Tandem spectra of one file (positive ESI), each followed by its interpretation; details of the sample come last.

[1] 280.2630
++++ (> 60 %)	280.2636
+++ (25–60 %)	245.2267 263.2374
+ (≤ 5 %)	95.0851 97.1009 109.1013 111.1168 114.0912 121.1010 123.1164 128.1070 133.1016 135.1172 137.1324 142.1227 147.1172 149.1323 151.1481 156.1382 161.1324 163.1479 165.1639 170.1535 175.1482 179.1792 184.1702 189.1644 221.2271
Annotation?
Composition C18H34NO+; not identified further. Elutes at 20.0 min.
Peak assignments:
95.0851 C7H11+
97.1009 C7H13+
109.1013 C8H13+
111.1168 C8H15+
114.0912 C6H12NO+
121.1010 C9H13+
123.1164 C9H15+
128.1070 C7H14NO+
133.1016 C10H13+
135.1172 C10H15+
137.1324 C10H17+
142.1227 C8H16NO+
147.1172 C11H15+
149.1323 C11H17+
156.1382 C9H18NO+
163.1479 C12H19+
165.1639 C12H21+
170.1535 C10H20NO+
179.1792 C13H23+
184.1702 C11H22NO+
245.2267 C18H29+
263.2374 C18H31O+
280.2636 C18H34NO+ (precursor)

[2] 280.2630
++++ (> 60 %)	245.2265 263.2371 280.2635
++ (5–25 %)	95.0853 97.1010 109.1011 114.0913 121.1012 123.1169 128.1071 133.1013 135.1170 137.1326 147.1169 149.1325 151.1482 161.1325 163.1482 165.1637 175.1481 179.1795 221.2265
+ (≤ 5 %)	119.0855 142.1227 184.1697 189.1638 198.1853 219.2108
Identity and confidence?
Composition C18H34NO+; not identified further. Likely class: Fatty Acyls. Elutes at 23.0 min.
Peak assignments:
95.0853 C7H11+
97.1010 C7H13+
109.1011 C8H13+
114.0913 C6H12NO+
119.0855 C9H11+
121.1012 C9H13+
123.1169 C9H15+
128.1071 C7H14NO+
133.1013 C10H13+
135.1170 C10H15+
137.1326 C10H17+
142.1227 C8H16NO+
147.1169 C11H15+
149.1325 C11H17+
151.1482 C11H19+
163.1482 C12H19+
165.1637 C12H21+
179.1795 C13H23+
184.1697 C11H22NO+
198.1853 C12H24NO+
219.2108 C16H27+
221.2265 C16H29+
245.2265 C18H29+
263.2371 C18H31O+
280.2635 C18H34NO+ (precursor)

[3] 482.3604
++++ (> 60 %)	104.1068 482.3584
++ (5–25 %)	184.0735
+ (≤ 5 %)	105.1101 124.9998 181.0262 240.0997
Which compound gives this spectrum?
Lipid LPC O-16:0 (C24H52NO6P, [M+H]+), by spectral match. Compound class: ether lysophosphatidylcholine. Elutes at 21.0 min.
Peak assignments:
104.1068 C5H14NO+
124.9998 C2H6O4P+
181.0262 C5H10O5P+
184.0735 C5H15NO4P+
240.0997 C8H19NO5P+
482.3584 C24H53NO6P+ (precursor)

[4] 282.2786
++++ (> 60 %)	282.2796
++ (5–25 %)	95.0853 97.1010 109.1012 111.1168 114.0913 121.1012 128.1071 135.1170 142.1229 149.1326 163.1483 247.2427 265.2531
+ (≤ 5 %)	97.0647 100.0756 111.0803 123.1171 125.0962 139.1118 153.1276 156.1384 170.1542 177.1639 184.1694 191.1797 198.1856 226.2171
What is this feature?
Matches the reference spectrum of FA 18:1 amide: C18H35NO, ion [M+H]+. (fatty acid amide). Elutes at 23.9 min.
Peak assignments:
95.0853 C7H11+
97.0647 C6H9O+
97.1010 C7H13+
100.0756 C5H10NO+
109.1012 C8H13+
111.0803 C7H11O+
111.1168 C8H15+
114.0913 C6H12NO+
121.1012 C9H13+
123.1171 C9H15+
125.0962 C8H13O+
128.1071 C7H14NO+
135.1170 C10H15+
139.1118 C9H15O+
142.1229 C8H16NO+
149.1326 C11H17+
153.1276 C10H17O+
156.1384 C9H18NO+
170.1542 C10H20NO+
184.1694 C11H22NO+
198.1856 C12H24NO+
226.2171 C14H28NO+
247.2427 C18H31+
265.2531 C18H33O+
282.2796 C18H36NO+ (precursor)

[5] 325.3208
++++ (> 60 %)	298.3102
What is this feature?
Composition C20H41N2O+; not identified further. Elutes at 21.4 min.
Peak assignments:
298.3102 C19H40NO+

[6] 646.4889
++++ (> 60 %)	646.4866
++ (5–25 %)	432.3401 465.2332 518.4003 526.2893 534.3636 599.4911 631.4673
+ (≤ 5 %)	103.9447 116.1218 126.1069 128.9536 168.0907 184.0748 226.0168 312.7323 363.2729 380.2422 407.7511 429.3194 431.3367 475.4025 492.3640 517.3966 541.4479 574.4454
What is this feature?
No annotation. Elutes at 24.1 min.

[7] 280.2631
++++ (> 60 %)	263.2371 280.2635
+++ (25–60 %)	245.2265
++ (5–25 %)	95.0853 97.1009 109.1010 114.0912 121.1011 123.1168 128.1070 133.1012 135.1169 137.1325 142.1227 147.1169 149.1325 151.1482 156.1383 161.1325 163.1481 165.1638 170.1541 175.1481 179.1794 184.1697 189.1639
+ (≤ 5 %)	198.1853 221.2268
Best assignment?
Composition C18H34NO+; not identified further. Elutes at 21.1 min.
Peak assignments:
95.0853 C7H11+
97.1009 C7H13+
109.1010 C8H13+
114.0912 C6H12NO+
121.1011 C9H13+
123.1168 C9H15+
128.1070 C7H14NO+
133.1012 C10H13+
135.1169 C10H15+
137.1325 C10H17+
142.1227 C8H16NO+
147.1169 C11H15+
149.1325 C11H17+
151.1482 C11H19+
156.1383 C9H18NO+
163.1481 C12H19+
165.1638 C12H21+
170.1541 C10H20NO+
179.1794 C13H23+
184.1697 C11H22NO+
198.1853 C12H24NO+
221.2268 C16H29+
245.2265 C18H29+
263.2371 C18H31O+
280.2635 C18H34NO+ (precursor)

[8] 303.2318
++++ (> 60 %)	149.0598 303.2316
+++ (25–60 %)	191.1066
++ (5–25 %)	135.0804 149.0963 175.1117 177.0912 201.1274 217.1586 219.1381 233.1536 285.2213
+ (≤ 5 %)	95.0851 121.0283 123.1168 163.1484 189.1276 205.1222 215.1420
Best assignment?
Composition C20H31O2+; not identified further. Elutes at 24.2 min.
Peak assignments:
135.0804 C9H11O+
149.0598 C9H9O2+
149.0963 C10H13O+
175.1117 C12H15O+
177.0912 C11H13O2+
189.1276 C13H17O+
191.1066 C12H15O2+
201.1274 C14H17O+
205.1222 C13H17O2+
217.1586 C15H21O+
219.1381 C14H19O2+
233.1536 C15H21O2+
285.2213 C20H29O+
303.2316 C20H31O2+ (precursor)

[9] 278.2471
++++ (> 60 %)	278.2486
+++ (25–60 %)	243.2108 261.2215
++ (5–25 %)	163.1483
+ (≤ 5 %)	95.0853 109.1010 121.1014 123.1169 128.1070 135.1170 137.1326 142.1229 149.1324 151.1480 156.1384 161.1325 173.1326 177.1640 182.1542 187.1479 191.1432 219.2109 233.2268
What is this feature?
Composition C18H32NO+; not identified further. Elutes at 20.2 min.
Peak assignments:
95.0853 C7H11+
109.1010 C8H13+
121.1014 C9H13+
123.1169 C9H15+
128.1070 C7H14NO+
135.1170 C10H15+
137.1326 C10H17+
149.1324 C11H17+
163.1483 C12H19+
177.1640 C13H21+
233.2268 C17H29+
243.2108 C18H27+
261.2215 C18H29O+
278.2486 C18H32NO+ (precursor)

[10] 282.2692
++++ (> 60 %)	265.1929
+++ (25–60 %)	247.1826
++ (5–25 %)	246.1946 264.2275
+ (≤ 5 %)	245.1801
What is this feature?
Unknown. Elutes at 21.2 min.

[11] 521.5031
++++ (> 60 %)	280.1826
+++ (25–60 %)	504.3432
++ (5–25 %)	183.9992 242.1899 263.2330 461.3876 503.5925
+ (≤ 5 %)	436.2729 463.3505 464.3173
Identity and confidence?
No confident match or formula. Elutes at 21.3 min.

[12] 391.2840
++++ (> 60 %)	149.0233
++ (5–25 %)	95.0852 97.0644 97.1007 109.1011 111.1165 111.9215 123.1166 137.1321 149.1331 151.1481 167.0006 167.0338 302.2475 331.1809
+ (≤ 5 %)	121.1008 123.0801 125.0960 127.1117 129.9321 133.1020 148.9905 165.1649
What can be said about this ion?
Ion C24H39O4+, likely [M+H]+ of C24H38O4; structure open. Elutes at 22.5 min.
Peak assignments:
95.0852 C7H11+
97.0644 C6H9O+
97.1007 C7H13+
109.1011 C8H13+
111.1165 C8H15+
123.0801 C8H11O+
123.1166 C9H15+
125.0960 C8H13O+
127.1117 C8H15O+
137.1321 C10H17+
149.0233 C8H5O3+
149.1331 C11H17+
151.1481 C11H19+
167.0338 C8H7O4+
Candidates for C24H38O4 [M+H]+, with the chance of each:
Dioctyl Phthalate, CCCCCCCCOC(=O)c1ccccc1C(=O)OCCCCCCCC, p=8%
bis(3,7-dimethylocta-1,6-dien-3-yl) butanedioate, C=CC(C)(CCC=C(C)C)OC(=O)CCC(=O)OC(C)(C=C)CCC=C(C)C, p=3%
something else, p=89%

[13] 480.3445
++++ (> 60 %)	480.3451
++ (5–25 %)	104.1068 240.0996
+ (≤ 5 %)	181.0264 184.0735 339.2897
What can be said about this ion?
Ion C24H51NO6P+, likely [M+H]+ of C24H50NO6P; structure open. Likely class: Glycerophospholipids. Elutes at 21.6 min.
Peak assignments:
104.1068 C5H14NO+
181.0264 C5H10O5P+
184.0735 C5H15NO4P+
240.0996 C8H19NO5P+
339.2897 C21H39O3+
480.3451 C24H51NO6P+ (precursor)

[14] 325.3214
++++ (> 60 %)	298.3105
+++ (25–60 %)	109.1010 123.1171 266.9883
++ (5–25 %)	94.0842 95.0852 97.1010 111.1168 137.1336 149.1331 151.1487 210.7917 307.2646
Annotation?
Composition C20H41N2O+; not identified further. Elutes at 21.9 min.
Peak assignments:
95.0852 C7H11+
97.1010 C7H13+
109.1010 C8H13+
111.1168 C8H15+
123.1171 C9H15+
149.1331 C11H17+
151.1487 C11H19+
298.3105 C19H40NO+

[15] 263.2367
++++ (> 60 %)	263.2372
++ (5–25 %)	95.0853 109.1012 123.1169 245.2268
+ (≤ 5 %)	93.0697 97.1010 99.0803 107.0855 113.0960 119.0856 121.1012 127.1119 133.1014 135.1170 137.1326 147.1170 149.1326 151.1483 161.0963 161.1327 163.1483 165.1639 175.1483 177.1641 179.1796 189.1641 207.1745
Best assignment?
Composition C18H31O+; not identified further. Likely class: Fatty Acyls. Elutes at 21.1 min.
Peak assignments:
93.0697 C7H9+
95.0853 C7H11+
97.1010 C7H13+
99.0803 C6H11O+
107.0855 C8H11+
109.1012 C8H13+
113.0960 C7H13O+
119.0856 C9H11+
121.1012 C9H13+
123.1169 C9H15+
133.1014 C10H13+
135.1170 C10H15+
137.1326 C10H17+
147.1170 C11H15+
149.1326 C11H17+
151.1483 C11H19+
161.1327 C12H17+
163.1483 C12H19+
165.1639 C12H21+
175.1483 C13H19+
177.1641 C13H21+
179.1796 C13H23+
189.1641 C14H21+
207.1745 C14H23O+
245.2268 C18H29+
263.2372 C18H31O+ (precursor)

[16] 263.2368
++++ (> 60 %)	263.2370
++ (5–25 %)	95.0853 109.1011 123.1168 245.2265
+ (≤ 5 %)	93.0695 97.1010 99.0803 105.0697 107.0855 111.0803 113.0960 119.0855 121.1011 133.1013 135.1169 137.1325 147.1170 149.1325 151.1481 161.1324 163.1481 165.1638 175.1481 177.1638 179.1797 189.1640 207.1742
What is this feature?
Composition C18H31O+; not identified further. Likely class: Fatty Acyls. Elutes at 22.7 min.
Peak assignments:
93.0695 C7H9+
95.0853 C7H11+
97.1010 C7H13+
99.0803 C6H11O+
105.0697 C8H9+
107.0855 C8H11+
109.1011 C8H13+
111.0803 C7H11O+
113.0960 C7H13O+
119.0855 C9H11+
121.1011 C9H13+
123.1168 C9H15+
133.1013 C10H13+
135.1169 C10H15+
137.1325 C10H17+
147.1170 C11H15+
149.1325 C11H17+
151.1481 C11H19+
161.1324 C12H17+
163.1481 C12H19+
165.1638 C12H21+
175.1481 C13H19+
177.1638 C13H21+
179.1797 C13H23+
189.1640 C14H21+
207.1742 C14H23O+
245.2265 C18H29+
263.2370 C18H31O+ (precursor)

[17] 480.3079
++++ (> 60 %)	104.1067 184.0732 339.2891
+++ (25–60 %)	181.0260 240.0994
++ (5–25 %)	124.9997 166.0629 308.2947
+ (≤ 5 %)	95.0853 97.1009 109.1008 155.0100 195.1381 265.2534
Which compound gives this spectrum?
Composition C23H47NO7P+; not identified further. Likely class: Glycerophospholipids. Elutes at 20.6 min.
Peak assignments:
95.0853 C7H11+
97.1009 C7H13+
104.1067 C5H14NO+
109.1008 C8H13+
124.9997 C2H6O4P+
155.0100 C3H8O5P+
166.0629 C5H13NO3P+
181.0260 C5H10O5P+
184.0732 C5H15NO4P+
240.0994 C8H19NO5P+
308.2947 C20H38NO+
339.2891 C21H39O3+

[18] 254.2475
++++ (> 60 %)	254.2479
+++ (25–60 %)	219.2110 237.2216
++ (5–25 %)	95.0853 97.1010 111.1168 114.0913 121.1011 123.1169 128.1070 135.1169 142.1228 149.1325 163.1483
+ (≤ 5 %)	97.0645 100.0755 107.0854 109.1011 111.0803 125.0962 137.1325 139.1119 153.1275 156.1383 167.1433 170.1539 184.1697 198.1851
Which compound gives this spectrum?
Ion C16H32NO+, likely [M+H]+ of C16H31NO; structure open. Likely class: Fatty Acyls. Elutes at 21.6 min.
Peak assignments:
95.0853 C7H11+
97.0645 C6H9O+
97.1010 C7H13+
100.0755 C5H10NO+
107.0854 C8H11+
109.1011 C8H13+
111.0803 C7H11O+
111.1168 C8H15+
114.0913 C6H12NO+
121.1011 C9H13+
123.1169 C9H15+
125.0962 C8H13O+
128.1070 C7H14NO+
135.1169 C10H15+
137.1325 C10H17+
139.1119 C9H15O+
142.1228 C8H16NO+
153.1275 C10H17O+
156.1383 C9H18NO+
167.1433 C11H19O+
170.1539 C10H20NO+
184.1697 C11H22NO+
198.1851 C12H24NO+
219.2110 C16H27+
237.2216 C16H29O+
254.2479 C16H32NO+ (precursor)

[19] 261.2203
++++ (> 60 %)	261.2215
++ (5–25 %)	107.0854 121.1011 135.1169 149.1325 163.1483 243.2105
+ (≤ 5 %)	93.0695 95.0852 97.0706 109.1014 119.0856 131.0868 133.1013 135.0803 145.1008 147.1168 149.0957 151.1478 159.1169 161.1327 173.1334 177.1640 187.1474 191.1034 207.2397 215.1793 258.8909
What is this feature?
Composition C18H29O+; not identified further. Elutes at 20.5 min.
Peak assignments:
93.0695 C7H9+
95.0852 C7H11+
107.0854 C8H11+
109.1014 C8H13+
119.0856 C9H11+
121.1011 C9H13+
133.1013 C10H13+
135.0803 C9H11O+
135.1169 C10H15+
145.1008 C11H13+
147.1168 C11H15+
149.0957 C10H13O+
149.1325 C11H17+
151.1478 C11H19+
159.1169 C12H15+
161.1327 C12H17+
163.1483 C12H19+
173.1334 C13H17+
177.1640 C13H21+
187.1474 C14H19+
215.1793 C16H23+
243.2105 C18H27+
261.2215 C18H29O+ (precursor)

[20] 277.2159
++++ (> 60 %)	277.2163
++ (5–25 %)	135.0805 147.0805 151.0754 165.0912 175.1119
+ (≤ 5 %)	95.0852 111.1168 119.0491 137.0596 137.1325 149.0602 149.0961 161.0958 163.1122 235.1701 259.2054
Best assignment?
Composition C18H29O2+; not identified further. Elutes at 22.6 min.
Peak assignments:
111.1168 C8H15+
119.0491 C8H7O+
135.0805 C9H11O+
137.0596 C8H9O2+
137.1325 C10H17+
147.0805 C10H11O+
149.0602 C9H9O2+
149.0961 C10H13O+
151.0754 C9H11O2+
161.0958 C11H13O+
163.1122 C11H15O+
165.0912 C10H13O2+
175.1119 C12H15O+
277.2163 C18H29O2+ (precursor)

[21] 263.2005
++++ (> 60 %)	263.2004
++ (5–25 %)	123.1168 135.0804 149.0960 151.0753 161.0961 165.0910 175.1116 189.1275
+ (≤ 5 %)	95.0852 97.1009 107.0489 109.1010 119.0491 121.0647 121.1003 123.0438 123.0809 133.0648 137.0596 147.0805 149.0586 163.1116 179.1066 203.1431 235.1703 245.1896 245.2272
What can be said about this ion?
Composition C17H27O2+; not identified further. Elutes at 20.1 min.
Peak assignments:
95.0852 C7H11+
97.1009 C7H13+
107.0489 C7H7O+
109.1010 C8H13+
123.1168 C9H15+
133.0648 C9H9O+
135.0804 C9H11O+
147.0805 C10H11O+
149.0960 C10H13O+
151.0753 C9H11O2+
161.0961 C11H13O+
163.1116 C11H15O+
165.0910 C10H13O2+
175.1116 C12H15O+
179.1066 C11H15O2+
189.1275 C13H17O+
203.1431 C14H19O+
245.1896 C17H25O+
263.2004 C17H27O2+ (precursor)

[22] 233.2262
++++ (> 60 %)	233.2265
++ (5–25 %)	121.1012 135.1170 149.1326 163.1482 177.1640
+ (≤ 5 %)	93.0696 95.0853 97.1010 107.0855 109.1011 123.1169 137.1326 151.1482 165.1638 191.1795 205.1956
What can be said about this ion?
Composition C17H29+; not identified further. Elutes at 22.3 min.
Peak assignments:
93.0696 C7H9+
95.0853 C7H11+
97.1010 C7H13+
107.0855 C8H11+
109.1011 C8H13+
121.1012 C9H13+
123.1169 C9H15+
135.1170 C10H15+
137.1326 C10H17+
149.1326 C11H17+
151.1482 C11H19+
163.1482 C12H19+
165.1638 C12H21+
177.1640 C13H21+
191.1795 C14H23+
233.2265 C17H29+ (precursor)

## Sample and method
Organism or sample type: Homo sapiens
Instrument: LTQ Orbitrap Velos
This injection: material: Calu-3 2B4 cells; method: lipidomics, positive mode; treatment: MERS-CoV delta4b mutant infection; time: 12 hours
Data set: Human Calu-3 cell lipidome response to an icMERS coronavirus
